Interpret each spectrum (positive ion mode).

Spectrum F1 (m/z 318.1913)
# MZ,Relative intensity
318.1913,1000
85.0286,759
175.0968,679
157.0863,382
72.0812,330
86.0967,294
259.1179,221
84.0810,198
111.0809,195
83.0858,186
[M+H]+ of CAR 8:1;O2, C15H27NO6 (rule-based lipid annotation). Only the carbons, unsaturation and extra oxygens of the chain are known. Eluted at 2.2 min.
Peaks:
- 318.1913 = C15H28NO6+ precursor
- 259.1179 = C12H19O6+ (C3H9N lost)
- 175.0968 = C8H15O4+
- 157.0863 = C8H13O3+
- 111.0809 = C7H11O+
- 86.0967 = C5H12N+
- 85.0286 = C4H5O2+
- 84.0810 = C5H10N+
- 83.0858 = C6H11+
- 72.0812 = C4H10N+

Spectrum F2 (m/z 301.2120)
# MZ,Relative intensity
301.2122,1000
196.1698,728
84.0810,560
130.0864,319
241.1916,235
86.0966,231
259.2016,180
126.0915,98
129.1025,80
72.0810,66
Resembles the [M+H]+ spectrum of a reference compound (CCCNCCCCC(NC(C)=O)C(=O)O, m/z 231.1703); the precursor differs by +C4H6O. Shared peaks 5, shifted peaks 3. So [M+H]+ of C15H28N2O4. The link is tentative. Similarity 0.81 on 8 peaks. Eluted at 2.4 min.
Peaks:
- 301.2122 = C15H29N2O4+ precursor
- 259.2016 = C13H27N2O3+ (C2H2O lost)
- 241.1916 = C13H25N2O2+ (C2H4O2 lost)
- 196.1698 = C12H22NO+
- 130.0864 = C6H12NO2+
- 126.0915 = C7H12NO+
- 86.0966 = C5H12N+
- 84.0810 = C5H10N+

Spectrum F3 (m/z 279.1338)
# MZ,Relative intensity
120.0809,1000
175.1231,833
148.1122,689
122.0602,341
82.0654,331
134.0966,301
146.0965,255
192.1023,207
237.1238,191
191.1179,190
Best ion formula, uncertain: C14H19N2O4+. Confidence 0.52. Eluted at 2.4 min.
Peaks:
- 237.1238 = C12H17N2O3+ (C2H2O lost)
- 192.1023 = C11H14NO2+ (C3H5NO2 lost)
- 191.1179 = C11H15N2O+ (C3H4O3 lost)
- 175.1231 = C11H15N2+
- 148.1122 = C10H14N+
- 146.0965 = C10H12N+
- 134.0966 = C9H12N+
- 122.0602 = C7H8NO+
- 120.0809 = C8H10N+
- 82.0654 = C5H8N+

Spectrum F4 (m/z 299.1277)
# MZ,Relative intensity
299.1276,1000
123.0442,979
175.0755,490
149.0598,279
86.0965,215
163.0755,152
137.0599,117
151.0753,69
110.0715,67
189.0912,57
Precursor ion composition C18H19O4+; no structure assigned. Eluted at 2.5 min.
Peaks:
- 299.1276 = C18H19O4+ precursor
- 189.0912 = C12H13O2+
- 175.0755 = C11H11O2+
- 163.0755 = C10H11O2+
- 151.0753 = C9H11O2+
- 149.0598 = C9H9O2+
- 137.0599 = C8H9O2+
- 123.0442 = C7H7O2+

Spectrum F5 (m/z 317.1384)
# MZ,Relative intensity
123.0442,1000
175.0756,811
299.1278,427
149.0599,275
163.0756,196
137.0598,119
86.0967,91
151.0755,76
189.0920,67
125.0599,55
Ion formula C18H21O5+; adduct and structure open. Confidence 1.00. Eluted at 2.5 min.
Peaks:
- 299.1278 = C18H19O4+ (H2O lost)
- 189.0920 = C12H13O2+
- 175.0756 = C11H11O2+
- 163.0756 = C10H11O2+
- 151.0755 = C9H11O2+
- 149.0599 = C9H9O2+
- 137.0598 = C8H9O2+
- 125.0599 = C7H9O2+
- 123.0442 = C7H7O2+

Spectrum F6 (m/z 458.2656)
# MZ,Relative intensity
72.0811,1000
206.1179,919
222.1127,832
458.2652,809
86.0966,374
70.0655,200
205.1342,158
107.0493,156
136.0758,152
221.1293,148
Ion C25H36N3O5+, likely [M+H]+ of C25H35N3O5; structure open. Confidence 0.98. Eluted at 2.5 min.
Peaks:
- 458.2652 = C25H36N3O5+ precursor
- 222.1127 = C12H16NO3+
- 221.1293 = C12H17N2O2+
- 206.1179 = C12H16NO2+
- 205.1342 = C12H17N2O+
- 136.0758 = C8H10NO+
- 107.0493 = C7H7O+
- 86.0966 = C5H12N+
- 72.0811 = C4H10N+
- 70.0655 = C4H8N+
Chance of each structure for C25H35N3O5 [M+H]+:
- 10% NCCCCN(CCCNC(=O)CCc1ccc(O)cc1)C(=O)CCc1ccc(O)c(O)c1 (in silico)
- 6% NCCCCN(CCCNC(=O)CCc1ccc(O)c(O)c1)C(=O)CCc1ccc(O)cc1 (in silico)
- 84% something else

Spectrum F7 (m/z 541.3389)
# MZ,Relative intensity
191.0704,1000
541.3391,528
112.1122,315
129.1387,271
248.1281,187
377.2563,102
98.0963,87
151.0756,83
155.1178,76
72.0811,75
Ion C30H45N4O5+, likely [M+H]+ of C30H44N4O5; structure open. Confidence 0.90. Eluted at 2.5 min.
Peaks:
- 541.3391 = C30H45N4O5+ precursor
- 377.2563 = C20H33N4O3+
- 248.1281 = C14H18NO3+
- 191.0704 = C11H11O3+
- 155.1178 = C8H15N2O+
- 151.0756 = C9H11O2+
- 129.1387 = C7H17N2+
- 112.1122 = C7H14N+
- 98.0963 = C6H12N+
- 72.0811 = C4H10N+

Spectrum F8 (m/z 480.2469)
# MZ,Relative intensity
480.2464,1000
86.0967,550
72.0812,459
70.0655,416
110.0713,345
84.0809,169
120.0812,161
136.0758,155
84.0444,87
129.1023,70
Ion C25H35N3NaO5+, likely [M+Na]+ of C25H35N3O5; structure open. Another ion of the same compound would help confirm this. Confidence 0.92. Eluted at 2.6 min.
Peaks:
- 480.2464 = C25H35N3NaO5+ precursor
- 136.0758 = C8H10NO+
- 129.1023 = C6H13N2O+
- 120.0812 = C8H10N+
- 110.0713 = C5H8N3+
- 86.0967 = C5H12N+
- 84.0809 = C5H10N+
- 84.0444 = C4H6NO+
- 72.0812 = C4H10N+
- 70.0655 = C4H8N+

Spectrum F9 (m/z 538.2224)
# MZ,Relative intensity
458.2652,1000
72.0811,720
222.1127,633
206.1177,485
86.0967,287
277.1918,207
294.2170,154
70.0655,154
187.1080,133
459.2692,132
Ion C25H36N3O8S+, likely [M+H]+ of C25H35N3O8S; structure open. Confidence 0.93. Eluted at 2.6 min.
Peaks:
- 458.2652 = C25H36N3O5+ (SO3 lost)
- 294.2170 = C16H28N3O2+
- 277.1918 = C16H25N2O2+
- 222.1127 = C12H16NO3+
- 206.1177 = C12H16NO2+
- 187.1080 = C8H15N2O3+
- 86.0967 = C5H12N+
- 72.0811 = C4H10N+
- 70.0655 = C4H8N+

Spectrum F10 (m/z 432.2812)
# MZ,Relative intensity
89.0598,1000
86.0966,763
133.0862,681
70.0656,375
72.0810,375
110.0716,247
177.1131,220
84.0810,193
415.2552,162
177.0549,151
Ion formula C18H42NO10+; adduct and structure open. Confidence 1.00. Eluted at 2.6 min.
Peaks:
- 415.2552 = C18H39O10+ (NH3 lost)
- 177.1131 = C8H17O4+
- 177.0549 = C10H9O3+
- 133.0862 = C6H13O3+
- 89.0598 = C4H9O2+

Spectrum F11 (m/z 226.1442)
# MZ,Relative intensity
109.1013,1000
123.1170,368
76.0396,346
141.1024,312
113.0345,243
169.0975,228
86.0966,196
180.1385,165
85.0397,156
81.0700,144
Ion formula C12H20NO3+; adduct and structure open. Confidence 1.00. Eluted at 2.6 min.
Peaks:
- 180.1385 = C11H18NO+ (CH2O2 lost)
- 123.1170 = C9H15+
- 109.1013 = C8H13+
- 86.0966 = C5H12N+
- 81.0700 = C6H9+
- 76.0396 = C2H6NO2+

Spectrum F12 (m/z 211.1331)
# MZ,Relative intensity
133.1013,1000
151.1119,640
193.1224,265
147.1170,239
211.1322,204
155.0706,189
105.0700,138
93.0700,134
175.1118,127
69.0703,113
Jasmonic acid, C12H18O3, [M+H]+, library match (level 2). SMILES CCC=CCC1C(=O)CCC1CC(=O)O. Eluted at 2.7 min.
Peaks:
- 211.1322 = C12H19O3+ precursor
- 193.1224 = C12H17O2+ (H2O lost)
- 175.1118 = C12H15O+ (2 H2O lost)
- 155.0706 = C8H11O3+ (C4H8 lost)
- 151.1119 = C10H15O+ (C2H4O2 lost)
- 147.1170 = C11H15+ (CH2O2 + H2O lost)
- 133.1013 = C10H13+ (C2H6O3 lost)
- 105.0700 = C8H9+
- 93.0700 = C7H9+
- 69.0703 = C5H9+

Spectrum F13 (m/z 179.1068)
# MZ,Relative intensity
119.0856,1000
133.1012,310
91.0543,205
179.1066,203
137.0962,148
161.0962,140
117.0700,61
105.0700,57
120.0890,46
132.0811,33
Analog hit: 3-hydroxy-4,6-nonadienoic acid | CCC=CC=CC(O)CC(=O)O | [M+H-H2O]+ | delta +26.0157 | +C2H2. 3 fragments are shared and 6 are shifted. That gives C11H15O2+. Reads as C2H2 more (two carbons and a double bond). The formula is firmer than the structure. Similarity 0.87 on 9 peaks. Eluted at 2.7 min.
Peaks:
- 179.1066 = C11H15O2+ precursor
- 161.0962 = C11H13O+ (H2O lost)
- 137.0962 = C9H13O+ (C2H2O lost)
- 133.1012 = C10H13+ (CH2O2 lost)
- 119.0856 = C9H11+ (C2H4O2 lost)
- 117.0700 = C9H9+ (C2H6O2 lost)
- 105.0700 = C8H9+ (C3H6O2 lost)
- 91.0543 = C7H7+ (C4H8O2 lost)

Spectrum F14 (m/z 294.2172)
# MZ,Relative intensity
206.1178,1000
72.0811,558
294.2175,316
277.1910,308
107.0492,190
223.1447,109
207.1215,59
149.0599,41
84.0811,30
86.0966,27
Ion C16H28N3O2+, likely [M+H]+ of C16H27N3O2; structure open. Likely class: Phenols. Confidence 0.99. Eluted at 2.7 min.
Peaks:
- 294.2175 = C16H28N3O2+ precursor
- 277.1910 = C16H25N2O2+ (NH3 lost)
- 223.1447 = C12H19N2O2+ (C4H9N lost)
- 206.1178 = C12H16NO2+ (C4H12N2 lost)
- 149.0599 = C9H9O2+
- 107.0492 = C7H7O+
- 72.0811 = C4H10N+
Chance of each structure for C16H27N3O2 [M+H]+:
- 19% NCCCCNCCCNC(=O)CCc1ccc(O)cc1 (in silico)
- 5% NCCCNCCCCNC(=O)CCc1ccc(O)cc1 (in silico)
- 76% something else

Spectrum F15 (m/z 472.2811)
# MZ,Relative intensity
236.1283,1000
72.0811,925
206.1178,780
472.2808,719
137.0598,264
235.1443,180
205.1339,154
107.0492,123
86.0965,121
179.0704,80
Ion C26H38N3O5+, likely [M+H]+ of C26H37N3O5; structure open. Confidence 0.94. Eluted at 2.8 min.
Peaks:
- 472.2808 = C26H38N3O5+ precursor
- 236.1283 = C13H18NO3+
- 235.1443 = C13H19N2O2+
- 206.1178 = C12H16NO2+
- 205.1339 = C12H17N2O+
- 179.0704 = C10H11O3+
- 137.0598 = C8H9O2+
- 107.0492 = C7H7O+
- 86.0965 = C5H12N+
- 72.0811 = C4H10N+
Chance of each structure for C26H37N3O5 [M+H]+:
- 12% COc1cc(CCC(=O)NCCCN(CCCCN)C(=O)CCc2ccc(O)cc2)ccc1O (in silico)
- 5% COc1cc(CCC(=O)N(CCCCN)CCCNC(=O)CCc2ccc(O)cc2)ccc1O (in silico)
- 83% something else

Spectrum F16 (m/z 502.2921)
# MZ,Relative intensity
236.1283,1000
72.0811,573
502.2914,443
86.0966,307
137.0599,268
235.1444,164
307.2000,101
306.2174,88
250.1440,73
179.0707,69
Ion C27H40N3O6+, likely [M+H]+ of C27H39N3O6; structure open. Confidence 0.97. Eluted at 2.9 min.
Peaks:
- 502.2914 = C27H40N3O6+ precursor
- 306.2174 = C17H28N3O2+
- 250.1440 = C14H20NO3+
- 236.1283 = C13H18NO3+
- 235.1444 = C13H19N2O2+
- 179.0707 = C10H11O3+
- 137.0599 = C8H9O2+
- 86.0966 = C5H12N+
- 72.0811 = C4H10N+
Chance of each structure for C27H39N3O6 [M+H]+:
- 7% COc1cc(CCC(=O)NCCCCNCCCNC(=O)CCc2ccc(O)c(OC)c2)ccc1O (in silico)
- 3% COc1cc(CCC(=O)NCCCN(CCCCN)C(=O)CCc2ccc(O)c(OC)c2)ccc1O (in silico)
- 90% something else

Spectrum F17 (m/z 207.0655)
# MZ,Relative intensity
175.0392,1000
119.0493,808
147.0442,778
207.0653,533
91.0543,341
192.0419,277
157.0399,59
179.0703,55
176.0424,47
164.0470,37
Ion formula C11H11O4+; adduct and structure open. Likely class: Cinnamic acids and derivatives. Confidence 1.00. Eluted at 2.9 min.
Peaks:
- 207.0653 = C11H11O4+ precursor
- 192.0419 = C10H8O4+•
- 179.0703 = C10H11O3+ (CO lost)
- 175.0392 = C10H7O3+ (CH4O lost)
- 147.0442 = C9H7O2+ (C2H4O2 lost)
- 119.0493 = C8H7O+ (C3H4O3 lost)
- 91.0543 = C7H7+

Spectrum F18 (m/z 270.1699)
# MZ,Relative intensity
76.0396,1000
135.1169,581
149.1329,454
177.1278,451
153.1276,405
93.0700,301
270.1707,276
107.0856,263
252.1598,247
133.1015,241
Ion C14H24NO4+, likely [M+H]+ of C14H23NO4; structure open. Confidence 0.71. Eluted at 2.9 min.
Peaks:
- 270.1707 = C14H24NO4+ precursor
- 252.1598 = C14H22NO3+ (H2O lost)
- 177.1278 = C12H17O+ (C2H7NO3 lost)
- 153.1276 = C10H17O+
- 149.1329 = C11H17+
- 135.1169 = C10H15+
- 133.1015 = C10H13+
- 107.0856 = C8H11+
- 93.0700 = C7H9+
- 76.0396 = C2H6NO2+
Chance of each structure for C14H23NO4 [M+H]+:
- 12% CCCCCC1C(=O)CCC1CC(=O)NCC(=O)O (in silico)
- 88% something else

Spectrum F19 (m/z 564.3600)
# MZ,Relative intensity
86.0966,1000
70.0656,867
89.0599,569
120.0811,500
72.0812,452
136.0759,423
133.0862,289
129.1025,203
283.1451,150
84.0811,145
Ion formula C24H54NO13+; adduct and structure open. Confidence 1.00. Eluted at 2.9 min.
Peaks:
- 133.0862 = C6H13O3+
- 89.0599 = C4H9O2+

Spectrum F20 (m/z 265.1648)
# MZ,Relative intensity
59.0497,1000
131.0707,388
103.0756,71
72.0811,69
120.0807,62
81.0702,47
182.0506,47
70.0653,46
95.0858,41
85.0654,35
Ion C12H25O6+, likely [M+H]+ of C12H24O6; structure open. Confidence 0.97. Eluted at 2.9 min.
Peaks:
- 131.0707 = C6H11O3+
- 103.0756 = C5H11O2+
- 95.0858 = C7H11+
- 81.0702 = C6H9+
- 59.0497 = C3H7O+
Chance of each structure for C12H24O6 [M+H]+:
- 16% CC(O)COC(C)COC(C)COC(C)C(=O)O (in silico)
- 11% 2-[2-(2-hydroxypropoxy)propoxy]propyl 2-hydroxypropanoate, CC(O)COC(C)COC(C)COC(=O)C(C)O
- 3% CC(CO)OCC(C)OCC(C)OCC(O)C=O
- 70% something else

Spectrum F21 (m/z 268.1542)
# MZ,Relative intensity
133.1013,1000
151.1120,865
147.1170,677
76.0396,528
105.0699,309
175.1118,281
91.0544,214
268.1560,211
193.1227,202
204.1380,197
Ion C14H22NO4+, likely [M+H]+ of C14H21NO4; structure open. Likely class: Carboxylic acids and derivatives. Confidence 0.90. Eluted at 3.0 min.
Peaks:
- 268.1560 = C14H22NO4+ precursor
- 204.1380 = C13H18NO+ (CH2O2 + H2O lost)
- 193.1227 = C12H17O2+ (C2H5NO2 lost)
- 175.1118 = C12H15O+ (C2H7NO3 lost)
- 151.1120 = C10H15O+
- 147.1170 = C11H15+
- 133.1013 = C10H13+
- 105.0699 = C8H9+
- 91.0544 = C7H7+
- 76.0396 = C2H6NO2+
Chance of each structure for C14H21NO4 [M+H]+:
- 20% CCC=CCC1C(=O)CCC1CC(=O)NCC(=O)O (in silico)
- 80% something else

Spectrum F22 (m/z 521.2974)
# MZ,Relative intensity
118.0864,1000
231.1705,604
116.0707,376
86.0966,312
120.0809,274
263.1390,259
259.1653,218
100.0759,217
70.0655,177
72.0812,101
Ion C26H41N4O7+, likely [M+H]+ of C26H40N4O7; structure open. Confidence 0.98. Eluted at 3.0 min.
Peaks:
- 263.1390 = C14H19N2O3+
- 259.1653 = C12H23N2O4+
- 231.1705 = C11H23N2O3+
- 120.0809 = C8H10N+
- 118.0864 = C5H12NO2+
- 116.0707 = C5H10NO2+
- 100.0759 = C5H10NO+
- 86.0966 = C5H12N+
- 72.0812 = C4H10N+
- 70.0655 = C4H8N+

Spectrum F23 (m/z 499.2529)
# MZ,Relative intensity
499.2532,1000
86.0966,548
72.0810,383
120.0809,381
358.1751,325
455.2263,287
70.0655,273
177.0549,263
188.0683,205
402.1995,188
Ion C24H36N4NaO6+, likely [M+Na]+ of C24H36N4O6; structure open. Another ion of the same compound would help confirm this. Confidence 0.93. Eluted at 3.1 min.
Peaks:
- 499.2532 = C24H36N4NaO6+ precursor
- 455.2263 = C22H32N4NaO5+ (C2H4O lost)
- 402.1995 = C19H29N3NaO5+ (C5H7NO lost)
- 188.0683 = C9H11NNaO2+
- 177.0549 = C10H9O3+
- 120.0809 = C8H10N+
- 86.0966 = C5H12N+
- 72.0810 = C4H10N+
- 70.0655 = C4H8N+

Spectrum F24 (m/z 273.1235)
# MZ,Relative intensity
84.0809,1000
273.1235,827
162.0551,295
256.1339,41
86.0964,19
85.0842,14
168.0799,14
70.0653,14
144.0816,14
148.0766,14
Ion formula C15H17N2O3+; adduct and structure open. Confidence 0.97. Eluted at 3.1 min.
Peaks:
- 273.1235 = C15H17N2O3+ precursor
- 162.0551 = C9H8NO2+
- 84.0809 = C5H10N+
Chance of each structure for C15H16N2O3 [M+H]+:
- 10% N-(2-oxochromen-6-yl)piperidine-2-carboxamide, O=C(Nc1ccc2oc(=O)ccc2c1)C1CCCCN1
- 90% something else

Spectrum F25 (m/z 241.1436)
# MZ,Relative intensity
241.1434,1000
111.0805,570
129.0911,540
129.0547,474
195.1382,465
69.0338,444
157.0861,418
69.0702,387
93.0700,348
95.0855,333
Ion C13H21O4+, likely [M+H]+ of C13H20O4; structure open. Confidence 0.90. Eluted at 3.1 min.
Peaks:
- 241.1434 = C13H21O4+ precursor
- 195.1382 = C12H19O2+ (CH2O2 lost)
- 157.0861 = C8H13O3+ (C5H8O lost)
- 129.0911 = C7H13O2+
- 129.0547 = C6H9O3+
- 111.0805 = C7H11O+
- 95.0855 = C7H11+
- 93.0700 = C7H9+
- 69.0702 = C5H9+
- 69.0338 = C4H5O+

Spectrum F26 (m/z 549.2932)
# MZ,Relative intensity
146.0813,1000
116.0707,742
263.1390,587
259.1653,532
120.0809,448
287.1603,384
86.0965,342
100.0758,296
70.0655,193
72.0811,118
Ion C27H41N4O8+, likely [M+H]+ of C27H40N4O8; structure open. Likely class: Carboxylic acids and derivatives. Confidence 0.97. Eluted at 3.1 min.
Peaks:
- 287.1603 = C13H23N2O5+
- 263.1390 = C14H19N2O3+
- 259.1653 = C12H23N2O4+
- 146.0813 = C6H12NO3+
- 120.0809 = C8H10N+
- 116.0707 = C5H10NO2+
- 100.0758 = C5H10NO+
- 86.0965 = C5H12N+
- 72.0811 = C4H10N+
- 70.0655 = C4H8N+

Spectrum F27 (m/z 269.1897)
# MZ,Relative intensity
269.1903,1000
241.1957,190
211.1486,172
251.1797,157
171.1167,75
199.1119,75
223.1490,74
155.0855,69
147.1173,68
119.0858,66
Ion formula C19H25O+; adduct and structure open. Confidence 1.00. Eluted at 3.2 min.
Peaks:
- 269.1903 = C19H25O+ precursor
- 251.1797 = C19H23+ (H2O lost)
- 241.1957 = C18H25+ (CO lost)
- 223.1490 = C17H19+ (C2H6O lost)
- 211.1486 = C16H19+ (C3H6O lost)
- 199.1119 = C14H15O+ (C5H10 lost)
- 171.1167 = C13H15+ (C6H10O lost)
- 155.0855 = C12H11+
- 147.1173 = C11H15+
- 119.0858 = C9H11+

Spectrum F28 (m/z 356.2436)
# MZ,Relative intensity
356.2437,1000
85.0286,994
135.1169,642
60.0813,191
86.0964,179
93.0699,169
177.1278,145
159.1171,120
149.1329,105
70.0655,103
Level 3: CAR 12:2;O | C19H33NO5 | [M+H]+. Only the carbons, unsaturation and extra oxygens of the chain are known. Eluted at 3.2 min.
Peaks:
- 356.2437 = C19H34NO5+ precursor
- 177.1278 = C12H17O+
- 159.1171 = C12H15+
- 149.1329 = C11H17+
- 135.1169 = C10H15+
- 93.0699 = C7H9+
- 86.0964 = C5H12N+
- 85.0286 = C4H5O2+
- 70.0655 = C4H8N+
- 60.0813 = C3H10N+

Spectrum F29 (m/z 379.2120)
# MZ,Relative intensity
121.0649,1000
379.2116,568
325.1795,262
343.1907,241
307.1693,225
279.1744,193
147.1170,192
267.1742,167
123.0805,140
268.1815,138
Level 3: related to the [M+H]+ ion of Hydrocortisone, CC12CCC(=O)C=C1CCC1C2C(O)CC2(C)C1CCC2(O)C(=O)CO, with +O (+15.9949 Da). (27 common, 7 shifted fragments) That gives C21H30O6 ([M+H]+). The link is tentative. Eluted at 3.3 min.
Peaks:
- 379.2116 = C21H31O6+ precursor
- 325.1795 = C21H25O3+ (3 H2O lost)
- 267.1742 = C19H23O+
- 147.1170 = C11H15+
- 123.0805 = C8H11O+
- 121.0649 = C8H9O+

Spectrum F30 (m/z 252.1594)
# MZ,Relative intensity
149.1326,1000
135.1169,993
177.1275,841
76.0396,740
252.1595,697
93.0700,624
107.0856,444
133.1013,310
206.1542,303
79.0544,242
Ion formula C14H22NO3+; adduct and structure open. Confidence 0.99. Eluted at 3.3 min.
Peaks:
- 252.1595 = C14H22NO3+ precursor
- 206.1542 = C13H20NO+ (CH2O2 lost)
- 177.1275 = C12H17O+ (C2H5NO2 lost)
- 149.1326 = C11H17+
- 135.1169 = C10H15+
- 133.1013 = C10H13+
- 107.0856 = C8H11+
- 93.0700 = C7H9+
- 79.0544 = C6H7+
- 76.0396 = C2H6NO2+

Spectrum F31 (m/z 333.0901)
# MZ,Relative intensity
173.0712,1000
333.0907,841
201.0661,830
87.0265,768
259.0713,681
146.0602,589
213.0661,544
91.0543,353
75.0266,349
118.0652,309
Best ion formula, uncertain: C16H17N2O4S+. Confidence 0.69. Eluted at 3.4 min.
Peaks:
- 333.0907 = C16H17N2O4S+ precursor
- 259.0713 = C13H11N2O4+ (C3H6S lost)
- 213.0661 = C12H9N2O2+
- 201.0661 = C11H9N2O2+
- 173.0712 = C10H9N2O+
- 146.0602 = C9H8NO+
- 118.0652 = C8H8N+
- 91.0543 = C7H7+
- 87.0265 = C4H7S+
- 75.0266 = C3H7S+

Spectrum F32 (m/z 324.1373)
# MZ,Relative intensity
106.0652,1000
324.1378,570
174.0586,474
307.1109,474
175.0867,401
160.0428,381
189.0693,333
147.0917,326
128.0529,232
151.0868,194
Ion formula C15H22N3O3S+; adduct and structure open. Confidence 1.00. Eluted at 3.4 min.
Peaks:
- 324.1378 = C15H22N3O3S+ precursor
- 307.1109 = C15H19N2O3S+ (NH3 lost)
- 189.0693 = C7H13N2O2S+
- 175.0867 = C10H11N2O+
- 174.0586 = C7H12NO2S+
- 160.0428 = C6H10NO2S+
- 151.0868 = C8H11N2O+
- 147.0917 = C9H11N2+
- 128.0529 = C6H10NS+
- 106.0652 = C7H8N+

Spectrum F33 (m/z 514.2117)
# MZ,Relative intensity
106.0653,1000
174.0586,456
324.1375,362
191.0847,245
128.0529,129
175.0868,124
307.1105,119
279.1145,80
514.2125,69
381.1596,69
Ion C25H32N5O5S+, likely [M+H]+ of C25H31N5O5S; structure open. Confidence 0.91. Eluted at 3.4 min.
Peaks:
- 514.2125 = C25H32N5O5S+ precursor
- 381.1596 = C17H25N4O4S+
- 307.1105 = C15H19N2O3S+
- 191.0847 = C7H15N2O2S+
- 175.0868 = C10H11N2O+
- 174.0586 = C7H12NO2S+
- 128.0529 = C6H10NS+
- 106.0653 = C7H8N+
Chance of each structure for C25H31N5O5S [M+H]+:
- 11% CC1(C)SC(CNC(=O)C(NC(=O)CNC(=O)C(N)c2ccccc2)c2ccccc2)NC1C(=O)O (in silico)
- 89% something else

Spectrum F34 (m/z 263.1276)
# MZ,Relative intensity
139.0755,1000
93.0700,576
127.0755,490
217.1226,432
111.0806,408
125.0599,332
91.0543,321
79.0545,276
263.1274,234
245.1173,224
Ion formula C15H19O4+; adduct and structure open. Confidence 1.00. Eluted at 3.4 min.
Peaks:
- 263.1274 = C15H19O4+ precursor
- 245.1173 = C15H17O3+ (H2O lost)
- 217.1226 = C14H17O2+ (CH2O2 lost)
- 139.0755 = C8H11O2+
- 127.0755 = C7H11O2+
- 125.0599 = C7H9O2+
- 111.0806 = C7H11O+
- 93.0700 = C7H9+
- 91.0543 = C7H7+
- 79.0545 = C6H7+

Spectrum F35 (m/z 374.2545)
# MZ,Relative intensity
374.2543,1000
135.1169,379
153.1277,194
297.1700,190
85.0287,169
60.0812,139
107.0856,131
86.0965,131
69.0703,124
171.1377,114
Level 3: CAR 12:1;O2 | C19H35NO6 | [M+H]+. The places of the oxygens and of any double bond are not determined. Eluted at 3.4 min.
Peaks:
- 374.2543 = C19H36NO6+ precursor
- 297.1700 = C16H25O5+ (C3H11NO lost)
- 171.1377 = C10H19O2+
- 153.1277 = C10H17O+
- 135.1169 = C10H15+
- 107.0856 = C8H11+
- 86.0965 = C5H12N+
- 85.0287 = C4H5O2+
- 69.0703 = C5H9+
- 60.0812 = C3H10N+

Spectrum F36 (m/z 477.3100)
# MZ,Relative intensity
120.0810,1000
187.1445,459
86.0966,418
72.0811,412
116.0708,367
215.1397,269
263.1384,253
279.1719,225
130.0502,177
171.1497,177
Ion C25H41N4O5+, likely [M+H]+ of C25H40N4O5; structure open. Confidence 0.91. Eluted at 3.4 min.
Peaks:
- 279.1719 = C15H23N2O3+
- 263.1384 = C14H19N2O3+
- 215.1397 = C10H19N2O3+
- 187.1445 = C9H19N2O2+
- 171.1497 = C9H19N2O+
- 130.0502 = C5H8NO3+
- 120.0810 = C8H10N+
- 116.0708 = C5H10NO2+
- 86.0966 = C5H12N+
- 72.0811 = C4H10N+

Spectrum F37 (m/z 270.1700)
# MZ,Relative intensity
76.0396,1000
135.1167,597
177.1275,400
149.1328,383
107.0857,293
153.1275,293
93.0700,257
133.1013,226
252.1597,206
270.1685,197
Ion C14H24NO4+, likely [M+H]+ of C14H23NO4; structure open. Confidence 0.71. Eluted at 3.4 min.
Peaks:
- 270.1685 = C14H24NO4+ precursor
- 252.1597 = C14H22NO3+ (H2O lost)
- 177.1275 = C12H17O+ (C2H7NO3 lost)
- 153.1275 = C10H17O+
- 149.1328 = C11H17+
- 135.1167 = C10H15+
- 133.1013 = C10H13+
- 107.0857 = C8H11+
- 93.0700 = C7H9+
- 76.0396 = C2H6NO2+
Chance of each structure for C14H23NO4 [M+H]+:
- 12% CCCCCC1C(=O)CCC1CC(=O)NCC(=O)O (in silico)
- 88% something else

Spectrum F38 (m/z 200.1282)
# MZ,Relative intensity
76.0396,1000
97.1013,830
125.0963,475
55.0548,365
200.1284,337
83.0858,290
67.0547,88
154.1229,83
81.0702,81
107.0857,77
Ion formula C10H18NO3+; adduct and structure open. Likely class: Carboxylic acids and derivatives. Confidence 1.00. Eluted at 3.5 min.
Peaks:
- 200.1284 = C10H18NO3+ precursor
- 154.1229 = C9H16NO+ (CH2O2 lost)
- 125.0963 = C8H13O+ (C2H5NO2 lost)
- 107.0857 = C8H11+ (C2H7NO3 lost)
- 97.1013 = C7H13+
- 83.0858 = C6H11+
- 81.0702 = C6H9+
- 76.0396 = C2H6NO2+
- 67.0547 = C5H7+
- 55.0548 = C4H7+

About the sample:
Sample origin: Mus musculus
Mass spectrometer: Q Exactive
Preparation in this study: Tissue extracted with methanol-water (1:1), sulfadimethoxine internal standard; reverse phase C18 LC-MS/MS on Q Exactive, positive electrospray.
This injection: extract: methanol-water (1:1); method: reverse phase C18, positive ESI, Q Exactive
Project: ABX 3D Mouse Plates 1-16
